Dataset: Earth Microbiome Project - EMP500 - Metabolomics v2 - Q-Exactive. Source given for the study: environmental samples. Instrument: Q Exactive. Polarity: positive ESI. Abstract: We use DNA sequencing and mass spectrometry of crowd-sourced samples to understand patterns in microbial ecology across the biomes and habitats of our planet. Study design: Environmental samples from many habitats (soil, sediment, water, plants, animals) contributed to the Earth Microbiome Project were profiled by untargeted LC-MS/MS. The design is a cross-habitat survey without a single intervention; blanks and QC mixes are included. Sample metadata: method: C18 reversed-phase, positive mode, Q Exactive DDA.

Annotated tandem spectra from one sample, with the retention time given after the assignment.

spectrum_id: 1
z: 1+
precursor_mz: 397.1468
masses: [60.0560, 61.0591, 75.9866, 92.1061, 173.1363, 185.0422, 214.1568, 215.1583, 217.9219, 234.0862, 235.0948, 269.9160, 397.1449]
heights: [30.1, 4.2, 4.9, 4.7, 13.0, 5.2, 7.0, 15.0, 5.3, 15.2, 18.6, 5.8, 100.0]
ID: Ion C17H26NaO9+, likely [M+Na]+ of C17H26O9; structure open. RT 2.1 min.
Peak formulas, by exact mass: 185.0422 = C6H10NaO5+; 234.0862 = C11H15NaO4+•; 235.0948 = C11H16NaO4+; 397.1449 = C17H26NaO9+ (precursor)
Ranked candidates for C17H26O9 [M+Na]+: Dihydrosyringin, COc1cc(CCCO)cc(OC)c1OC1OC(CO)C(O)C(O)C1O 10%; other 90%

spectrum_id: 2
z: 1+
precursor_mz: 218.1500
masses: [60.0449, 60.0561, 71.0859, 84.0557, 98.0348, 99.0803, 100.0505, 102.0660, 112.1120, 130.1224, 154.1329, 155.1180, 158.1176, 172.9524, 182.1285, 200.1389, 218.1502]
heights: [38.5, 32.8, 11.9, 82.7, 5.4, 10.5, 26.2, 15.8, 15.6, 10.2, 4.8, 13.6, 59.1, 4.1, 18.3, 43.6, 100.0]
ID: Ion formula C9H20N3O3+; adduct and structure open. RT 1.1 min.
Peak formulas, by exact mass: 60.0449 = C2H6NO+; 71.0859 = C5H11+; 84.0557 = C3H6N3+; 98.0348 = C3H4N3O+; 99.0803 = C6H11O+; 100.0505 = C3H6N3O+; 102.0660 = C3H8N3O+; 112.1120 = C7H14N+; 130.1224 = C7H16NO+ (C2H4N2O2 lost); 154.1329 = C8H16N3+ (CH2O2 + H2O lost); 155.1180 = C8H15N2O+ (CH5NO2 lost); 158.1176 = C8H16NO2+ (CH4N2O lost); 182.1285 = C9H16N3O+ (2 H2O lost); 200.1389 = C9H18N3O2+ (H2O lost); 218.1502 = C9H20N3O3+ (precursor)

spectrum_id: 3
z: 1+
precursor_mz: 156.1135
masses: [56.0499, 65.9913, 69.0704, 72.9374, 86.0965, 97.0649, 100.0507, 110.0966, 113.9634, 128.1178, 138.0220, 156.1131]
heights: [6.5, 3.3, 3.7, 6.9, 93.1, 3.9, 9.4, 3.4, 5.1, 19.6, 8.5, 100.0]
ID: Ion C7H14N3O+, likely [M+H]+ of C7H13N3O; structure open. RT 0.8 min.
Peak formulas, by exact mass: 56.0499 = C3H6N+; 69.0704 = C5H9+ (C2H5N3O lost); 86.0965 = C5H12N+ (C2H2N2O lost); 97.0649 = C6H9O+ (CH5N3 lost); 100.0507 = C3H6N3O+ (C4H8 lost); 128.1178 = C6H14N3+ (CO lost); 156.1131 = C7H14N3O+ (precursor)
Ranked candidates for C7H13N3O [M+H]+: 2-amino-4-butyl-1,4-dihydroimidazol-5-one, CCCCC1N=C(N)NC1=O 15%; 2-amino-4,4-diethyl-1H-imidazol-5-one, CCC1(CC)N=C(N)NC1=O 10%; 2-amino-4-(2-methylpropyl)-1,4-dihydroimidazol-5-one, CC(C)CC1N=C(N)NC1=O 5%; other 70%

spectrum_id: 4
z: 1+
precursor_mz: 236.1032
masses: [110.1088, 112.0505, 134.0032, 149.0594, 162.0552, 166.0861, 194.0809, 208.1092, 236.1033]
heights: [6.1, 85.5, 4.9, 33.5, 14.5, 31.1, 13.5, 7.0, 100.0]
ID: Ion C11H14N3O3+, likely [M+H]+ of C11H13N3O3; structure open. RT 1.1 min.
Peak formulas, by exact mass: 112.0505 = C4H6N3O+; 149.0594 = C9H9O2+ (C2H5N3O lost); 162.0552 = C9H8NO2+ (C2H6N2O lost); 166.0861 = C9H12NO2+ (C2H2N2O lost); 194.0809 = C10H12NO3+ (CH2N2 lost); 236.1033 = C11H14N3O3+ (precursor)

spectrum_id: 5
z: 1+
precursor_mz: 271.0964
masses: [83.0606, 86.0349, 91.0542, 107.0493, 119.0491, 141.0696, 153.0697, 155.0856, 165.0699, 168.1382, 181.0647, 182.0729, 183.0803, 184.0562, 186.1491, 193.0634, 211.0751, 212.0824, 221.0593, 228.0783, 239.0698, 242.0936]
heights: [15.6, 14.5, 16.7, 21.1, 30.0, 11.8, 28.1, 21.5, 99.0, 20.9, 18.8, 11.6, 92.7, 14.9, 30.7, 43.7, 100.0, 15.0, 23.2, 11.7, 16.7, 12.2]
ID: Ion C16H15O4+, likely [M+H]+ of C16H14O4; structure open. RT 2.7 min.
Peak formulas, by exact mass: 91.0542 = C7H7+; 107.0493 = C7H7O+; 119.0491 = C8H7O+; 141.0696 = C11H9+; 153.0697 = C12H9+; 155.0856 = C12H11+; 165.0699 = C13H9+; 181.0647 = C13H9O+ (C3H6O3 lost); 182.0729 = C13H10O+•; 183.0803 = C13H11O+ (C3H4O3 lost); 211.0751 = C14H11O2+ (C2H4O2 lost); 212.0824 = C14H12O2+•; 221.0593 = C15H9O2+ (CH6O2 lost); 228.0783 = C14H12O3+•; 239.0698 = C15H11O3+ (CH4O lost); 242.0936 = C15H14O3+•
Ranked candidates for C16H14O4 [M+H]+: COc1cc(C=Cc2ccc(O)c(C=O)c2)ccc1O 12%; COc1cc(C=Cc2ccc(O)cc2)cc(C=O)c1O (in silico) 5%; other 83%

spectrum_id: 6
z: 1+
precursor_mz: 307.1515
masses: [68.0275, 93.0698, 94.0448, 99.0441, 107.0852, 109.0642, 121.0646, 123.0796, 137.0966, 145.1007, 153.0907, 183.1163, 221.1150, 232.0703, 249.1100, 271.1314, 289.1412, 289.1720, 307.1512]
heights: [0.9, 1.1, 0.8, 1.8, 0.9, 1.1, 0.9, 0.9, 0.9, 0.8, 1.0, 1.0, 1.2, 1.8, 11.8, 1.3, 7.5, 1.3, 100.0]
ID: Ion C15H24NaO5+, likely [M+Na]+ of C15H24O5; structure open. RT 2.8 min.
Peak formulas, by exact mass: 93.0698 = C7H9+; 99.0441 = C5H7O2+; 107.0852 = C8H11+; 109.0642 = C7H9O+; 121.0646 = C8H9O+; 123.0796 = C8H11O+; 137.0966 = C9H13O+; 145.1007 = C11H13+; 153.0907 = C9H13O2+; 183.1163 = C14H15+; 221.1150 = C11H18NaO3+ (C4H6O2 lost); 249.1100 = C12H18NaO4+ (C3H6O lost); 289.1412 = C15H22NaO4+ (H2O lost); 307.1512 = C15H24NaO5+ (precursor)

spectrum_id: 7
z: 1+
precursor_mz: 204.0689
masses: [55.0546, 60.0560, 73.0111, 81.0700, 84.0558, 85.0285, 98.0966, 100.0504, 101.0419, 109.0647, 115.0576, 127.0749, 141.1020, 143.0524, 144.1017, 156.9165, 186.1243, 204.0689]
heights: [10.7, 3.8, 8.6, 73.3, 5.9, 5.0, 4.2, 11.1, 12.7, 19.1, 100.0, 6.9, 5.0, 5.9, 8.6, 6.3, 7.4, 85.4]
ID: Ion formula C8H14NO3S+; adduct and structure open. RT 0.6 min.
Peak formulas, by exact mass: 55.0546 = C4H7+; 73.0111 = C3H5S+; 81.0700 = C6H9+; 85.0285 = C4H5O2+; 98.0966 = C6H12N+; 101.0419 = C5H9S+; 109.0647 = C7H9O+ (CH5NO2S lost); 115.0576 = C6H11S+ (C2H3NO3 lost); 127.0749 = C7H11O2+ (CH3NOS lost); 143.0524 = C7H11OS+ (CH3NO2 lost); 144.1017 = C7H14NO2+ (COS lost); 204.0689 = C8H14NO3S+ (precursor)

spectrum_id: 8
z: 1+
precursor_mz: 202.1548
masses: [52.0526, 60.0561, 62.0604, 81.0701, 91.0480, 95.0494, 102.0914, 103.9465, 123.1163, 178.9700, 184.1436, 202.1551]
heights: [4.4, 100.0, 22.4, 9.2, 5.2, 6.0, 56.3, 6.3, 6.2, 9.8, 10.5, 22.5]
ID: Ion C9H20N3O2+, likely [M+H]+ of C9H19N3O2; structure open. RT 1.1 min.
Peak formulas, by exact mass: 81.0701 = C6H9+; 95.0494 = C6H7O+; 102.0914 = C5H12NO+; 184.1436 = C9H18N3O+ (H2O lost); 202.1551 = C9H20N3O2+ (precursor)

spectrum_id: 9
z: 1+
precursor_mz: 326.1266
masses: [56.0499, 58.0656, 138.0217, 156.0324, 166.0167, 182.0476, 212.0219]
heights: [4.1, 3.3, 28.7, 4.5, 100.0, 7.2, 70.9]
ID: Level 4: C12H24NO7S+. RT 1.3 min.
Peak formulas, by exact mass: 56.0499 = C3H6N+; 138.0217 = C3H8NO3S+; 156.0324 = C3H10NO4S+; 166.0167 = C4H8NO4S+; 182.0476 = C5H12NO4S+; 212.0219 = C5H10NO6S+

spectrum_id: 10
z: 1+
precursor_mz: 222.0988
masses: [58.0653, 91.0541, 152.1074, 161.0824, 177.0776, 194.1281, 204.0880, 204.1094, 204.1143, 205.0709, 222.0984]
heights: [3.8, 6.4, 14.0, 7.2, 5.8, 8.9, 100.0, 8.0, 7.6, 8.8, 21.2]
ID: Ion C9H12N5O2+, likely [M+H]+ of C9H11N5O2; structure open. RT 0.7 min.
Peak formulas, by exact mass: 161.0824 = C8H9N4+ (CH3NO2 lost); 177.0776 = C8H9N4O+ (CH3NO lost); 204.0880 = C9H10N5O+ (H2O lost); 205.0709 = C9H9N4O2+ (NH3 lost); 222.0984 = C9H12N5O2+ (precursor)

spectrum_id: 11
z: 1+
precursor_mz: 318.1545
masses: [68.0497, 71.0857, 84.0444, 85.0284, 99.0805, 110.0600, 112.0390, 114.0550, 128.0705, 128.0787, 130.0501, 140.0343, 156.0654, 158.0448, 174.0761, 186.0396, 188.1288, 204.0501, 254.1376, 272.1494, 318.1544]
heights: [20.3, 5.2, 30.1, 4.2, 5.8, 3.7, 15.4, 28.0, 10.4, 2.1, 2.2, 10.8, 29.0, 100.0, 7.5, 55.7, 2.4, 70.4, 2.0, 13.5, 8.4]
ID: Ion C14H24NO7+, likely [M+H]+ of C14H23NO7; structure open. RT 1.7 min.
Peak formulas, by exact mass: 68.0497 = C4H6N+; 71.0857 = C5H11+; 84.0444 = C4H6NO+; 85.0284 = C4H5O2+; 99.0805 = C6H11O+; 112.0390 = C5H6NO2+; 114.0550 = C5H8NO2+; 128.0705 = C6H10NO2+; 140.0343 = C6H6NO3+; 156.0654 = C7H10NO3+; 158.0448 = C6H8NO4+; 174.0761 = C7H12NO4+; 186.0396 = C7H8NO5+; 204.0501 = C7H10NO6+; 272.1494 = C13H22NO5+ (CH2O2 lost); 318.1544 = C14H24NO7+ (precursor)

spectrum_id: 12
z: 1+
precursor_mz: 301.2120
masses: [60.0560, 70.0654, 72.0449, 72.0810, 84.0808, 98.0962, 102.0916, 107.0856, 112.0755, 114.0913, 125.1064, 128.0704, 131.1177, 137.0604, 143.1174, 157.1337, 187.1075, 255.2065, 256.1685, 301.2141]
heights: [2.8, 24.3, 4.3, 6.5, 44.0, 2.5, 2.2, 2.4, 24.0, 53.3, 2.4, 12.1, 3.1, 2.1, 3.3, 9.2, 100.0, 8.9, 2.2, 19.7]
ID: Ion formula C15H29N2O4+; adduct and structure open. RT 2.7 min.
Peak formulas, by exact mass: 70.0654 = C4H8N+; 72.0449 = C3H6NO+; 72.0810 = C4H10N+; 84.0808 = C5H10N+; 112.0755 = C6H10NO+; 114.0913 = C6H12NO+; 128.0704 = C6H10NO2+; 157.1337 = C8H17N2O+; 187.1075 = C8H15N2O3+; 255.2065 = C14H27N2O2+ (CH2O2 lost); 301.2141 = C15H29N2O4+ (precursor)

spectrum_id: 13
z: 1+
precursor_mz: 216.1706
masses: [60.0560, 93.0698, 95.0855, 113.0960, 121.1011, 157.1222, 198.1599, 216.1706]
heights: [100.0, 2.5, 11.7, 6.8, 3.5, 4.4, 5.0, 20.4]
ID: Ion formula probably C10H22N3O2+. RT 2.5 min.
Peak formulas, by exact mass: 95.0855 = C7H11+; 113.0960 = C7H13O+; 157.1222 = C9H17O2+ (CH5N3 lost); 198.1599 = C10H20N3O+ (H2O lost); 216.1706 = C10H22N3O2+ (precursor)

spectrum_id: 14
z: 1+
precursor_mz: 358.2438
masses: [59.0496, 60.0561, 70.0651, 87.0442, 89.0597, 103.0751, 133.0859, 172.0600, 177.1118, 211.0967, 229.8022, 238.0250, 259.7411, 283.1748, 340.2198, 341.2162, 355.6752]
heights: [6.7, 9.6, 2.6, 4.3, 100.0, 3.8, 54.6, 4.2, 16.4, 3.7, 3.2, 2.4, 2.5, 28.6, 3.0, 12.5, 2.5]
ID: Ion C15H36NO8+, likely [M+NH4]+ of C15H32O8; structure open. RT 2.5 min.
Peak formulas, by exact mass: 59.0496 = C3H7O+; 87.0442 = C4H7O2+; 89.0597 = C4H9O2+; 133.0859 = C6H13O3+; 172.0600 = C7H10NO4+; 177.1118 = C8H17O4+; 283.1748 = C12H27O7+ (C3H9NO lost); 341.2162 = C15H33O8+ (NH3 lost)
Ranked candidates for C15H32O8 [M+NH4]+: COCCOCCOCCOCCOCCOCCOCCO 30%; OCCCOCCOCCOCCOCCOCCOCCO 19%; CC(O)COCCOCCOCCOCCOCCOCCO 17%; CC(CO)OCCOCCOCCOCCOCCOCCO (in silico) 3%; other 31%

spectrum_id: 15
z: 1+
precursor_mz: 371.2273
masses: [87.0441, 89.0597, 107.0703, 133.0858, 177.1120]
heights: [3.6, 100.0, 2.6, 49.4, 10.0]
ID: Ion formula C16H35O9+; adduct and structure open. Class: Organooxygen compounds. RT 2.5 min.
Peak formulas, by exact mass: 89.0597 = C4H9O2+; 133.0858 = C6H13O3+; 177.1120 = C8H17O4+

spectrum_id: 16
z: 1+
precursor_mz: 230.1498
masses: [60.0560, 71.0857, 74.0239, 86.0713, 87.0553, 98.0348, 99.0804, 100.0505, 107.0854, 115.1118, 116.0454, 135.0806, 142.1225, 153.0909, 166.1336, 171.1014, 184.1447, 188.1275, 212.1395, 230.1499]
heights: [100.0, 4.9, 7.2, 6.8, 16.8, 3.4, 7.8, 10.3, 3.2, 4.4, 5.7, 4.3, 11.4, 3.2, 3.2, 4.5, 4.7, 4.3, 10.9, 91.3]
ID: Ion C10H20N3O3+, likely [M+H]+ of C10H19N3O3; structure open. RT 2.1 min.
Peak formulas, by exact mass: 71.0857 = C5H11+; 74.0239 = C2H4NO2+; 86.0713 = C3H8N3+; 87.0553 = C3H7N2O+; 99.0804 = C6H11O+; 100.0505 = C3H6N3O+; 115.1118 = C7H15O+; 116.0454 = C3H6N3O2+; 135.0806 = C9H11O+ (CH9N3O2 lost); 142.1225 = C8H16NO+ (C2H4N2O2 lost); 171.1014 = C9H15O3+ (CH5N3 lost); 184.1447 = C9H18N3O+ (CH2O2 lost); 188.1275 = C9H18NO3+ (CH2N2 lost); 212.1395 = C10H18N3O2+ (H2O lost); 230.1499 = C10H20N3O3+ (precursor)
Ranked candidates for C10H19N3O3 [M+H]+: CCCCCC(=O)CC(N=C(N)N)C(=O)O (in silico) 16%; other 84%

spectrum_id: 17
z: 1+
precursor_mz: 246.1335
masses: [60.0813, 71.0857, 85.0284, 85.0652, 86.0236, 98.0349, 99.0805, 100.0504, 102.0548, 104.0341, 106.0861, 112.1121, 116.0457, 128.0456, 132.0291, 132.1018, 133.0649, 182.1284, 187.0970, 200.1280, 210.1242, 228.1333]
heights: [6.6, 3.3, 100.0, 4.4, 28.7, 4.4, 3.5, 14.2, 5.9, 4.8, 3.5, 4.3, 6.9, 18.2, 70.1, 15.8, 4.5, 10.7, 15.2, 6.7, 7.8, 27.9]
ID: CAR 4:1;O, C11H19NO5, [M+H]+; acylcarnitine by its class-specific fragments. RT 1.6 min.
Peak formulas, by exact mass: 60.0813 = C3H10N+; 85.0284 = C4H5O2+; 85.0652 = C5H9O+; 86.0236 = C3H4NO2+; 102.0548 = C4H8NO2+; 104.0341 = C3H6NO3+; 112.1121 = C7H14N+; 132.0291 = C4H6NO4+; 132.1018 = C6H14NO2+; 133.0649 = C9H9O+; 187.0970 = C9H15O4+ (C2H5NO lost); 200.1280 = C10H18NO3+ (CH2O2 lost)

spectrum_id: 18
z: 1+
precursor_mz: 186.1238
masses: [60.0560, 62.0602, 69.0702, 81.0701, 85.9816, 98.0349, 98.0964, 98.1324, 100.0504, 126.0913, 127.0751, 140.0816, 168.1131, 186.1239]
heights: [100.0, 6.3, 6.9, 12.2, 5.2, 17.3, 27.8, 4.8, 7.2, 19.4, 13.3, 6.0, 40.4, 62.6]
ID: Ion C8H16N3O2+, likely [M+H]+ of C8H15N3O2; structure open. RT 0.7 min.
Peak formulas, by exact mass: 69.0702 = C5H9+; 81.0701 = C6H9+; 98.0349 = C3H4N3O+ (C5H12O lost); 98.0964 = C6H12N+ (C2H4N2O2 lost); 100.0504 = C3H6N3O+ (C5H10O lost); 126.0913 = C7H12NO+ (CH4N2O lost); 127.0751 = C7H11O2+ (CH5N3 lost); 140.0816 = C6H10N3O+ (C2H6O lost); 168.1131 = C8H14N3O+ (H2O lost); 186.1239 = C8H16N3O2+ (precursor)

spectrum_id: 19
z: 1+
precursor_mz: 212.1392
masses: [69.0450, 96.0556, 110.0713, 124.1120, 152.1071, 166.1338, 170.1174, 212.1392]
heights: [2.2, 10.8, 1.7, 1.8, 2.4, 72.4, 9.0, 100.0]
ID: Ion C10H18N3O2+, likely [M+H]+ of C10H17N3O2; structure open. Class: Carboxylic acids and derivatives. RT 2.8 min.
Peak formulas, by exact mass: 96.0556 = C4H6N3+; 166.1338 = C9H16N3+ (CH2O2 lost); 170.1174 = C9H16NO2+ (CH2N2 lost); 212.1392 = C10H18N3O2+ (precursor)
Ranked candidates for C10H17N3O2 [M+H]+: CCCCCC1=CC(C(=O)O)N=C(N)N1 (in silico) 7%; 4-amino-2-pentyl-1H-pyrimidine-4-carboxylic acid, CCCCCC1=NC(N)(C(=O)O)C=CN1 3%; other 90%

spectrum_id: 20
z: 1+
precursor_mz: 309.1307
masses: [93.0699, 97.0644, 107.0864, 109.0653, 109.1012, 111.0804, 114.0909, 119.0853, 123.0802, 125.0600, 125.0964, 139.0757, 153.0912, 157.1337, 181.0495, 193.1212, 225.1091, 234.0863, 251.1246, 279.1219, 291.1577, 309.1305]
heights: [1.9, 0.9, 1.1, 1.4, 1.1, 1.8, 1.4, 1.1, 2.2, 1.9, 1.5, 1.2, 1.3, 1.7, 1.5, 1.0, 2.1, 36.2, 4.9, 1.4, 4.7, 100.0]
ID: Ion C14H22NaO6+, likely [M+Na]+ of C14H22O6; structure open. RT 2.7 min.
Peak formulas, by exact mass: 93.0699 = C7H9+; 111.0804 = C7H11O+; 123.0802 = C8H11O+; 125.0600 = C7H9O2+; 125.0964 = C8H13O+; 181.0495 = C9H9O4+; 225.1091 = C10H18NaO4+ (C4H4O2 lost); 234.0863 = C11H15NaO4+•; 251.1246 = C12H20NaO4+ (C2H2O2 lost); 309.1305 = C14H22NaO6+ (precursor)
Ranked candidates for C14H22O6 [M+Na]+: COc1cc(CCCO)cc(OC)c1OC(CO)CO 52%; other 48%

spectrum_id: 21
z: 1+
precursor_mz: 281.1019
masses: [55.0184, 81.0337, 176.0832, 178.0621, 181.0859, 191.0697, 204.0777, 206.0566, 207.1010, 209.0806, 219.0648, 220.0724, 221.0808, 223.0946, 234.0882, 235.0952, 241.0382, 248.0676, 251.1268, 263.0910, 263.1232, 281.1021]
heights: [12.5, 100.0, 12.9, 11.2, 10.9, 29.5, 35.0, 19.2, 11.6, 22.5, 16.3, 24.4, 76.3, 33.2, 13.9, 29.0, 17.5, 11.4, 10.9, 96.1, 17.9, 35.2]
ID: Ion formula C14H17O6+; adduct and structure open. RT 2.1 min.
Peak formulas, by exact mass: 55.0184 = C3H3O+; 81.0337 = C5H5O+; 176.0832 = C11H12O2+•; 178.0621 = C10H10O3+•; 181.0859 = C10H13O3+; 191.0697 = C11H11O3+ (C3H6O3 lost); 204.0777 = C12H12O3+•; 206.0566 = C11H10O4+•; 207.1010 = C12H15O3+ (C2H2O3 lost); 209.0806 = C11H13O4+ (C3H4O2 lost); 219.0648 = C12H11O4+ (C2H6O2 lost); 220.0724 = C12H12O4+•; 221.0808 = C12H13O4+ (C2H4O2 lost); 234.0882 = C13H14O4+•; 248.0676 = C13H12O5+•; 263.0910 = C14H15O5+ (H2O lost); 281.1021 = C14H17O6+ (precursor)
